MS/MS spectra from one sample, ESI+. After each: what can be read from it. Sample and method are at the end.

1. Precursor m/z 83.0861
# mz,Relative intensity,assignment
53.0393,5,C4H5+ (C2H6 lost)
55.0550,100,C4H7+ (C2H4 lost)
83.0861,8,C6H11+ precursor
Assignment: Composition C6H11+; not identified further. Confidence 0.99. Observed at 0.1 min.

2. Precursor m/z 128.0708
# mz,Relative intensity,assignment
55.0549,13,C4H7+ (C2H3NO2 lost)
56.0503,7,C3H6N+ (C3H4O2 lost)
57.0455,11,
58.0296,5,
58.0659,7,C3H8N+ (C3H2O2 lost)
62.0219,5,
70.0657,20,C4H8N+ (C2H2O2 lost)
82.0657,100,C5H8N+ (CH2O2 lost)
83.0869,5,
84.0812,9,C5H10N+ (CO2 lost)
86.0604,43,C4H8NO+ (C2H2O lost)
100.0762,56,C5H10NO+ (CO lost)
110.0602,11,C6H8NO+ (H2O lost)
128.0707,90,C6H10NO2+ precursor
Assignment: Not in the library, but it fragments like 4-Hydroxy-2,5-Dimethylfuran-3(2h)-One (CC1=C(O)C(=O)C(C)O1) offset by -0.9840 = +HN -O. Likely C6H9NO2, observed as [M+H]+. The formula is firmer than the structure. Observed at 0.2 min.

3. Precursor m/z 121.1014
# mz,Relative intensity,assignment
53.0393,19,C4H5+ (C5H8 lost)
55.0551,17,C4H7+ (C5H6 lost)
65.0392,24,C5H5+ (C4H8 lost)
67.0548,18,C5H7+ (C4H6 lost)
77.0386,5,C6H5+ (C3H8 lost)
79.0548,57,C6H7+ (C3H6 lost)
91.0548,40,C7H7+ (C2H6 lost)
93.0703,100,C7H9+ (C2H4 lost)
95.0496,27,
103.0547,99,
105.0703,15,C8H9+ (CH4 lost)
111.0447,7,
112.9349,5,
121.1013,39,C9H13+ precursor
Assignment: Composition C9H13+; not identified further. Confidence 1.00. Observed at 0.2 min.
Candidates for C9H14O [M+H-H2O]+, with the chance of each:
  2-methylocta-3,5,7-trien-2-ol, C=CC=CC=CC(C)(C)O: 12%
  nona-3,5,7-trien-2-ol, CC=CC=CC=CC(C)O: 9%
  2,6-dimethylhept-5-en-3-yn-2-ol, CC(C)=CC#CC(C)(C)O: 4%
  not listed: 75%

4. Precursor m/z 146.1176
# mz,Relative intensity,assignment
60.0815,44,C3H10N+ (C4H6O2 lost)
87.0445,100,C4H7O2+ (C3H9N lost)
146.1175,54,C7H16NO2+ precursor
Assignment: Composition C7H16NO2+; not identified further. Confidence 1.00. Observed at 0.3 min.
Candidates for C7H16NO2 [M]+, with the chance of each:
  Deoxycarnitine, C[N+](C)(C)CCCC(=O)O: 41%
  Acetylcholine, CC(=O)OCC[N+](C)(C)C: 32%
  not listed: 27%

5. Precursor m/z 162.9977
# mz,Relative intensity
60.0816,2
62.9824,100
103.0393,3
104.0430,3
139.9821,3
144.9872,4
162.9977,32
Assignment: Unassigned. Observed at 0.5 min.

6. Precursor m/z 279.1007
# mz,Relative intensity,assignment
56.0502,44,C3H6N+
61.0114,20,C2H5S+
84.0448,80,C4H6NO+ (C6H13NO4S lost)
84.0811,9,
84.9600,13,
102.0553,11,C4H8NO2+ (C6H11NO3S lost)
104.0532,65,C4H10NS+ (C6H9NO5 lost)
130.0499,15,C5H8NO3+ (C5H11NO2S lost)
133.0319,52,C5H9O2S+ (C5H10N2O3 lost)
149.0235,35,
150.0583,100,C5H12NO2S+ (C5H7NO3 lost)
160.0758,15,
168.0653,11,C8H10NO3+ (C2H9NO2S lost)
216.0690,9,C9H14NO3S+ (CH5NO2 lost)
237.9082,9,
255.8773,17,
262.0745,8,C10H16NO5S+ (NH3 lost)
279.1003,27,C10H19N2O5S+ precursor
Assignment: Formula C10H18N2O5S, ion [M+H]+. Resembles gamma-Glutamylmethionine (CSCCC(N=C(O)CCC(N)C(=O)O)C(=O)O) but not peak for peak; possibly an isomer. Class: Organic acids and derivatives > Carboxylic acids and derivatives. Observed at 0.6 min.

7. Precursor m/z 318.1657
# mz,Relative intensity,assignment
86.0969,100,C5H12N+
88.0397,6,C3H6NO2+
90.0556,4,C3H8NO2+
120.0810,3,
124.0396,5,C6H6NO2+ (C7H18N2O4 lost)
157.1334,2,
170.0447,4,C7H8NO4+ (C6H16N2O2 lost)
183.1130,9,C9H15N2O2+ (C4H9NO4 lost)
187.0713,2,
201.1232,19,C9H17N2O3+ (C4H7NO3 lost)
205.0817,17,C7H13N2O5+ (C6H11NO lost)
229.1180,33,C10H17N2O4+ (C3H7NO2 lost)
Assignment: Ion C13H24N3O6+, likely [M+H]+ of C13H23N3O6; structure open. Class: Polypeptides. Confidence 0.99. Observed at 0.7 min.
Candidates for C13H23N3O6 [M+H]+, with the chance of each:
  Ile-Asp-Ala, CCC(C)C(N)C(=O)NC(CC(=O)O)C(=O)NC(C)C(=O)O: 43%
  Leu-Asp-Ala, CC(C)CC(N)C(=O)NC(CC(=O)O)C(=O)NC(C)C(=O)O: 9%
  not listed: 48%

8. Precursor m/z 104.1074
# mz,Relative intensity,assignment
58.0659,12,C3H8N+ dimethyliminium
59.0737,1,
60.0815,28,C3H10N+ protonated trimethylamine
60.9584,2,
61.0113,1,
61.0403,1,
81.0150,1,
86.0605,1,
86.0968,1,
87.0446,2,
97.0079,2,
104.1073,100,C5H14NO+ precursor
Assignment: C5H14NO, seen as [M]+; assigned to Choline, C[N+](C)(C)CCO. Class: Organonitrogen compounds. Confidence 0.96. Observed at 0.7 min.
Candidates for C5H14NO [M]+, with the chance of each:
  Choline, C[N+](C)(C)CCO: 96%
  not listed: 4%

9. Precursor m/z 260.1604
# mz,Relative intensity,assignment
56.0502,6,C3H6N+
83.0609,67,C4H7N2+ (C7H15NO4 lost)
84.0449,92,C4H6NO+ (C7H16N2O3 lost)
84.0812,3,
86.0969,75,C5H12N+ (C6H10N2O4 lost)
101.0713,10,C4H9N2O+ (C7H13NO3 lost)
129.0660,5,C5H9N2O2+ (C6H13NO2 lost)
132.1020,40,C6H14NO2+ (C5H8N2O2 lost)
141.0658,2,
196.1446,12,C10H18N3O+ (CH2O2 + H2O lost)
197.1285,36,C10H17N2O2+ (CH5NO2 lost)
225.1232,5,C11H17N2O3+ (H2O + NH3 lost)
236.9479,3,
242.1496,100,C11H20N3O3+ (H2O lost)
243.1337,57,C11H19N2O4+ (NH3 lost)
260.1612,7,C11H22N3O4+ precursor
Assignment: Ion C11H22N3O4+, likely [M+H]+ of C11H21N3O4; structure open. Class: Carboxylic acids and derivatives. Confidence 0.98. Observed at 0.8 min.
Candidates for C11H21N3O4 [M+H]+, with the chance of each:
  Gln-Ile, CCC(C)C(NC(=O)C(N)CCC(N)=O)C(=O)O: 10%
  Gln-Leu, CC(C)CC(NC(=O)C(N)CCC(N)=O)C(=O)O: 6%
  not listed: 84%

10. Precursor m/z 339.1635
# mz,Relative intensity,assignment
70.0656,5,C4H8N+
84.0808,1,
123.0527,2,
160.0755,4,C10H10NO+ (C3H14N3NaO4 lost)
191.0419,2,
192.0264,6,C7H7NNaO4+ (C6H17N3O lost)
208.0692,6,C7H11N3NaO3+ (C6H13NO2 lost)
226.0797,68,C7H13N3NaO4+ (C6H11NO lost)
275.8900,5,
297.8748,5,
315.8850,6,
339.1634,100,C13H24N4NaO5+ precursor
Assignment: Ion C13H24N4NaO5+, likely [M+Na]+ of C13H24N4O5; structure open. Class: Carboxylic acids and derivatives. Another ion of the same compound would help confirm this. Confidence 0.93. Observed at 0.8 min.

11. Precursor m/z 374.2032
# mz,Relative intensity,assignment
75.0558,10,C2H7N2O+
83.0608,9,C4H7N2+
84.0449,81,C4H6NO+
86.0969,30,C5H12N+
87.0558,43,C3H7N2O+
101.0713,100,C4H9N2O+
115.0504,55,C4H7N2O2+
129.0658,13,C5H9N2O2+
132.0768,21,C4H10N3O2+
132.1020,15,C6H14NO2+
186.0867,7,
197.1286,17,C10H17N2O2+ (C5H11N3O4 lost)
215.1138,7,C8H15N4O3+ (C7H13NO3 lost)
242.1497,17,C11H20N3O3+ (C4H8N2O3 lost)
243.1087,37,C9H15N4O4+ (C6H13NO2 lost)
243.1340,24,C11H19N2O4+ (C4H9N3O2 lost)
260.1608,6,C11H22N3O4+ (C4H6N2O2 lost)
311.1713,6,C14H23N4O4+ (CH5NO2 lost)
Assignment: Ion C15H28N5O6+, likely [M+H]+ of C15H27N5O6; structure open. Confidence 0.99. Observed at 0.9 min.

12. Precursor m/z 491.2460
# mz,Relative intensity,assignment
60.0451,70,C2H6NO+
75.0558,60,C2H7N2O+
84.0449,100,C4H6NO+
86.0969,44,C5H12N+
101.0713,50,C4H9N2O+
102.0552,40,C4H8NO2+
129.0659,55,C5H9N2O2+
147.0764,45,C5H11N2O3+
157.0607,37,C6H9N2O3+
169.0607,28,C7H9N2O3+
175.0713,69,C6H11N2O4+
186.0873,62,C7H12N3O3+
197.1285,29,C10H17N2O2+
243.1336,40,C11H19N2O4+
249.1190,30,C8H17N4O5+
300.1550,28,
360.1508,69,C13H22N5O7+ (C6H13NO2 lost)
491.2455,29,C19H35N6O9+ precursor
Assignment: Ion C19H35N6O9+, likely [M+H]+ of C19H34N6O9; structure open. Confidence 0.98. Observed at 0.9 min.
Candidates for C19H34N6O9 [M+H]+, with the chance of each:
  CC(C)CC(NC(=O)C(CCC(N)=O)NC(=O)CNC(=O)C(CO)NC(=O)C(N)CO)C(=O)O (in silico): 22%
  not listed: 78%

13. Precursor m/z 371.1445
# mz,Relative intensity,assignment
70.0293,15,C3H4NO+
85.0289,36,C4H5O2+
94.0655,92,C6H8N+
118.0653,52,C8H8N+
120.0445,100,C7H6NO+
128.0706,17,C6H10NO2+
136.0757,94,C8H10NO+
146.0600,59,C9H8NO+
146.0811,15,C6H12NO3+
150.0547,16,C8H8NO2+
174.0547,21,C10H8NO2+ (C6H15NO6 lost)
190.0496,33,C10H8NO3+ (C6H15NO5 lost)
192.0654,83,C10H10NO3+ (C6H13NO5 lost)
209.0919,73,C10H13N2O3+ (C6H10O5 lost)
218.0654,16,C8H12NO6+ (C8H11NO2 lost)
251.1029,15,C12H15N2O4+ (C4H8O4 lost)
335.1229,19,
353.1336,27,C16H21N2O7+ (H2O lost)
Assignment: Ion C16H23N2O8+, likely [M+H]+ of C16H22N2O8; structure open. Confidence 0.99. Observed at 0.9 min.
Candidates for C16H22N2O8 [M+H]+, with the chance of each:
  NC(CC(=O)c1ccccc1NC1OC(CO)C(O)C(O)C1O)C(=O)O: 19%
  Nc1ccccc1C(=O)CC(NC1OC(CO)C(O)C(O)C1O)C(=O)O (in silico): 9%
  Nc1ccccc1C(=O)CC(NCC(=O)C(O)C(O)C(O)CO)C(=O)O (in silico): 3%
  not listed: 69%

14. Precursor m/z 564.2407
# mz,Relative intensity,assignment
70.0658,100,C4H8N+
87.0558,6,C3H7N2O+
125.0713,5,C6H9N2O+
136.0760,7,C8H10NO+
155.0816,6,C7H11N2O2+
172.0722,5,C6H10N3O3+
195.0766,26,C9H11N2O3+
210.0874,6,C9H12N3O3+
212.1030,19,C9H14N3O3+
216.0656,4,C12H10NO3+
235.0709,12,
252.0967,6,
269.1240,10,
383.1670,6,C15H23N6O6+ (C9H11NO3 lost)
450.1990,35,C20H28N5O7+ (C4H6N2O2 lost)
530.1856,5,
547.2101,10,
564.2383,12,C24H34N7O9+ precursor
Assignment: Ion C24H34N7O9+, likely [M+H]+ of C24H33N7O9; structure open. Class: Polypeptides. Confidence 0.98. Observed at 1.0 min.
Candidates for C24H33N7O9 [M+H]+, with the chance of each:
  NC(=O)CC(N)C(=O)N1CCCC1C(=O)NCC(=O)NC(CC(N)=O)C(=O)NC(Cc1ccc(O)cc1)C(=O)O (in silico): 21%
  not listed: 79%

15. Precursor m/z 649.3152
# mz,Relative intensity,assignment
60.0451,100,C2H6NO+
84.0448,45,C4H6NO+
86.0968,14,C5H12N+
101.0712,36,C4H9N2O+
105.0661,80,C3H9N2O2+
129.0659,10,C5H9N2O2+
181.0606,27,C8H9N2O3+
199.0711,12,C8H11N2O4+
216.0977,50,C8H14N3O4+
242.1496,21,C11H20N3O3+
243.1334,14,
260.1599,19,
285.1191,10,
303.1294,19,
372.1505,11,
434.2236,16,
518.2210,13,C19H32N7O10+ (C6H13NO2 lost)
649.3110,10,C25H45N8O12+ precursor
Assignment: Ion C25H45N8O12+, likely [M+H]+ of C25H44N8O12; structure open. Class: Carboxylic acids and derivatives. Confidence 0.99. Observed at 1.0 min.
Candidates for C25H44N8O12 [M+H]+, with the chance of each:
  CC(C)CC(NC(=O)C(CCC(N)=O)NC(=O)C(CO)NC(=O)C(CO)NC(=O)C(CCC(N)=O)NC(=O)C(N)CO)C(=O)O (in silico): 17%
  not listed: 83%

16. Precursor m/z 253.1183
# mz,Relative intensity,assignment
60.0451,60,C2H6NO+ (C10H11NO3 lost)
87.0558,2,C3H7N2O+ (C9H10O3 lost)
95.0861,2,C7H11+ (C5H6N2O4 lost)
103.0544,3,
120.0809,100,C8H10N+ (C4H7NO4 lost)
131.0492,3,C9H7O+ (C3H10N2O3 lost)
131.9743,3,
144.0815,3,C10H10N+ (C2H7NO4 lost)
162.0909,3,C10H12NO+ (C2H5NO3 lost)
166.0862,70,C9H12NO2+ (C3H5NO2 lost)
207.1126,16,C11H15N2O2+ (CH2O2 lost)
235.1078,6,C12H15N2O3+ (H2O lost)
253.1180,20,C12H17N2O4+ precursor
Assignment: C12H16N2O4, [M+H]+: Ser-phe or an isomer (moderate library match). NC(CO)C(=O)NC(Cc1ccccc1)C(=O)O. Observed at 1.0 min.

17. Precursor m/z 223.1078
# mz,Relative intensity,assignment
73.0290,6,
89.0601,2,
103.0545,2,C8H7+ (C3H8N2O3 lost)
120.0809,100,C8H10N+ phenylalanine immonium
131.0492,2,C9H7O+ (C2H8N2O2 lost)
166.0862,40,C9H12NO2+ (piece *NC(Cc1ccccc1)C(=O)O)
176.9806,10,
177.1021,15,C10H13N2O+ (CH2O2 lost)
199.9966,6,
223.1077,4,C11H15N2O3+ precursor
Assignment: [M+H]+, C11H14N2O3, NCC(=O)NC(Cc1ccccc1)C(=O)O, Glycyl-L-phenylalanine [level 2]. Observed at 1.2 min.

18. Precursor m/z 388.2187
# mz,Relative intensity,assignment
56.0502,3,
83.0608,10,C4H7N2+
84.0449,49,C4H6NO+
86.0969,14,C5H12N+
101.0713,100,C4H9N2O+
129.0659,27,C5H9N2O2+
132.1020,9,C6H14NO2+
146.0924,4,C5H12N3O2+
196.1441,2,
197.1284,7,C10H17N2O2+ (C6H13N3O4 lost)
229.1301,2,
242.1498,19,C11H20N3O3+ (C5H10N2O3 lost)
243.1337,17,C11H19N2O4+ (C5H11N3O2 lost)
257.1242,15,C10H17N4O4+ (C6H13NO2 lost)
260.1602,11,C11H22N3O4+ (C5H8N2O2 lost)
370.2084,4,
Assignment: Ion C16H30N5O6+, likely [M+H]+ of C16H29N5O6; structure open. Confidence 0.99. Observed at 1.3 min.

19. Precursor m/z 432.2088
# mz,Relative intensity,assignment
86.0969,71,C5H12N+
87.0558,52,C3H7N2O+
88.0399,22,C3H6NO2+
101.0713,23,C4H9N2O+
115.0504,47,C4H7N2O2+
129.0656,14,C5H9N2O2+
132.1020,47,C6H14NO2+
141.0659,62,C6H9N2O2+
141.1022,13,C7H13N2O+
159.0766,13,C6H11N2O3+
166.0855,12,C7H10N4O+•
186.0873,58,C7H12N3O3+
187.0715,26,C7H11N2O4+
201.1237,27,C9H17N2O3+
247.1285,88,
301.1138,100,C11H17N4O6+ (C6H13NO2 lost)
386.2026,16,C16H28N5O6+ (CH2O2 lost)
414.1981,21,C17H28N5O7+ (H2O lost)
Assignment: Ion C17H30N5O8+, likely [M+H]+ of C17H29N5O8; structure open. Class: Polypeptides. Confidence 0.99. Observed at 1.4 min.

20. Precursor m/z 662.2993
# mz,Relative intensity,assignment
60.0451,100,C2H6NO+
84.0448,33,C4H6NO+
86.0969,69,C5H12N+
105.0662,78,C3H9N2O2+
159.0762,11,C6H11N2O3+
164.0343,10,C8H6NO3+
181.0605,25,C8H9N2O3+
187.0712,9,C7H11N2O4+
216.0977,43,C8H14N3O4+
244.0923,9,
300.1547,19,
314.0977,20,
331.1243,50,
385.1348,10,
402.1616,53,
487.2502,16,
497.2345,13,
515.2460,34,
Assignment: Ion C26H44N7O13+, likely [M+H]+ of C26H43N7O13; structure open. Confidence 0.99. Observed at 1.4 min.

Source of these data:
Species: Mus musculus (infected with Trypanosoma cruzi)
MS platform: Q Exactive
Run details: method: polar C18, positive mode, Q Exactive; treatment: carnitine; material: blood plasma; latitude and longitude as deposited: 35.19 N, 97.44 W; extract: methanol (100%); health: acute Chagas disease
Project: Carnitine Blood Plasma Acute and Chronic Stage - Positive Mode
